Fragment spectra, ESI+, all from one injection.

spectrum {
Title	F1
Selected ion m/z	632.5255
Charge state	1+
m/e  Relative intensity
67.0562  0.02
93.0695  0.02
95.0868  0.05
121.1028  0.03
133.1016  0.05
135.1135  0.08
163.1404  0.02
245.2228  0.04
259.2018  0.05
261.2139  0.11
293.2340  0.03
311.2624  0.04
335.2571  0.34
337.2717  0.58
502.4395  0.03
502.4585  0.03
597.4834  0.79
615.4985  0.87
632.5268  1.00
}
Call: Likely formula C39H66O5 ([M+NH4]+, ion C39H70NO5+). Class: Glycerolipids. Estimated probability 0.97. Retention time: 421 s.
Peak formulas, by exact mass: m/z 632.5268 C39H70NO5+ precursor; m/z 615.4985 C39H67O5+ loss of NH3; m/z 337.2717 C21H37O3+; m/z 335.2571 C21H35O3+; m/z 133.1016 C10H13+; m/z 95.0868 C7H11+

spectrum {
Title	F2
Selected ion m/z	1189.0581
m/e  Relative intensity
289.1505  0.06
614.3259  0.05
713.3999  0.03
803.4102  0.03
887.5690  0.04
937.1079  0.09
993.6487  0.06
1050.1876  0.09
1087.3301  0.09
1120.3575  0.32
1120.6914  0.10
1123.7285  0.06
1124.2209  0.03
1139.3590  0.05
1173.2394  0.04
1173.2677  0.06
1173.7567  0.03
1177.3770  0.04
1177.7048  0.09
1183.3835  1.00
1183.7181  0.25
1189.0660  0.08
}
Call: Not annotated. Retention time: 422 s.

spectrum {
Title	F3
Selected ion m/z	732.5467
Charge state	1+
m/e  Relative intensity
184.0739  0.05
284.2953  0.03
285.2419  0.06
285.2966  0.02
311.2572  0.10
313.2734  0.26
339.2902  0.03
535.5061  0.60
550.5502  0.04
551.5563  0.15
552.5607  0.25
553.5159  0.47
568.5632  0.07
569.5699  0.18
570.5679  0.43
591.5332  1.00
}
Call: [M+H]+ of PE 35:1, C40H78NO8P (rule-based lipid annotation). Retention time: 423 s.
Peak formulas, by exact mass: m/z 591.5332 C38H71O4+ loss of C2H8NO4P; m/z 553.5159 C35H69O4+ loss of C5H10NO4P; m/z 535.5061 C35H67O3+ loss of C5H12NO5P; m/z 313.2734 C19H37O3+; m/z 311.2572 C19H35O3+; m/z 285.2419 C17H33O3+

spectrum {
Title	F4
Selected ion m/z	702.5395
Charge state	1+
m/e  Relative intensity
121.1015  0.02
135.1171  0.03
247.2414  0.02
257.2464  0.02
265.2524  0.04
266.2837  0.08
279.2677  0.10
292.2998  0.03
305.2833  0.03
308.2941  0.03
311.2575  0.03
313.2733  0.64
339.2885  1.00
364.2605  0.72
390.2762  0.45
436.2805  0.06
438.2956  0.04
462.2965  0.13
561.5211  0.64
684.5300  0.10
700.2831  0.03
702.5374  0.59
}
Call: C39H76NO7P, [M+H]+: PE O-34:2 or an isomer (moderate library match). Belongs to ether phosphatidylethanolamine. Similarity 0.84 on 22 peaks. Retention time: 428 s.
Peak formulas, by exact mass: m/z 702.5374 C39H77NO7P+ precursor; m/z 684.5300 C39H75NO6P+ loss of H2O; m/z 462.2965 C23H45NO6P+; m/z 364.2605 C18H39NO4P+; m/z 339.2885 C21H39O3+; m/z 313.2733 C19H37O3+; m/z 311.2575 C19H35O3+; m/z 308.2941 C20H38NO+; m/z 279.2677 C19H35O+; m/z 266.2837 C18H36N+; m/z 265.2524 C18H33O+; m/z 257.2464 C16H33O2+; m/z 247.2414 C18H31+; m/z 135.1171 C10H15+; m/z 121.1015 C9H13+

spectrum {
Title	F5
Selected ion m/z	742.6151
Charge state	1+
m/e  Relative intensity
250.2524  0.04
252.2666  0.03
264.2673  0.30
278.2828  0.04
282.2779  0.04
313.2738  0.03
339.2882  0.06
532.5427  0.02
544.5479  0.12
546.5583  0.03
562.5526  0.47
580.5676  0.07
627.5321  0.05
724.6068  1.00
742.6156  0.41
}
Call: [M+H]+ of HexCer 37:1;O2, C43H83NO8. Estimated probability 0.99. Retention time: 428 s.
Peak formulas, by exact mass: m/z 742.6156 C43H84NO8+ precursor; m/z 724.6068 C43H82NO7+ loss of H2O; m/z 627.5321 C41H71O4+ loss of C2H13NO4; m/z 580.5676 C37H74NO3+ loss of C6H10O5; m/z 562.5526 C37H72NO2+ loss of C6H12O6; m/z 544.5479 C37H70NO+ loss of C6H14O7; m/z 339.2882 C21H39O3+; m/z 264.2673 C18H34N+; m/z 250.2524 C17H32N+

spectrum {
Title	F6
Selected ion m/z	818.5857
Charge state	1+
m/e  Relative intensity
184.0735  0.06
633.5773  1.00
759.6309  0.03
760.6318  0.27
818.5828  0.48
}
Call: Fragments are those of a phosphatidylserine. Mass fits PS 38:1, C44H84NO10P, as [M+H]+. Retention time: 429 s.

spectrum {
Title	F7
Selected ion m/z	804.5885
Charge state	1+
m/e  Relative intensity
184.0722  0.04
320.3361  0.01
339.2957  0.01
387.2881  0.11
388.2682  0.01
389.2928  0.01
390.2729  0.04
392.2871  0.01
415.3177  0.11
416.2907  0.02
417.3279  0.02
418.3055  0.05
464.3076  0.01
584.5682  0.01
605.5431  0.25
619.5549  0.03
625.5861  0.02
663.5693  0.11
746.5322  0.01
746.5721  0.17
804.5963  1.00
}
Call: Ion formula C47H83NO7P+; adduct and structure open. Class: Glycerophospholipids. Estimated probability 0.92. Retention time: 441 s.
Peak formulas, by exact mass: m/z 804.5963 C47H83NO7P+ precursor; m/z 418.3055 C26H42O4+•; m/z 416.2907 C22H43NO4P+; m/z 387.2881 C25H39O3+; m/z 184.0722 C9H12O4+•

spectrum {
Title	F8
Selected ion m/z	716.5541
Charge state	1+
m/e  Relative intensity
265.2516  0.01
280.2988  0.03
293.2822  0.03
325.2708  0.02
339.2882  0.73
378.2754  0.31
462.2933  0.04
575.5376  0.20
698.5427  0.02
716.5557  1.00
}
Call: Likely formula C40H78NO7P ([M+H]+, ion C40H79NO7P+). Class: Glycerophospholipids. Estimated probability 1.00. Retention time: 443 s.
Peak formulas, by exact mass: m/z 716.5557 C40H79NO7P+ precursor; m/z 575.5376 C38H71O3+ loss of C2H8NO4P; m/z 378.2754 C19H41NO4P+; m/z 339.2882 C21H39O3+; m/z 293.2822 C20H37O+

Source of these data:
Source: Mus musculus
Genotype: db/db diabetic
Health: diabetic
Method: positive ion mode
Material: Sciatic Nerve
Study: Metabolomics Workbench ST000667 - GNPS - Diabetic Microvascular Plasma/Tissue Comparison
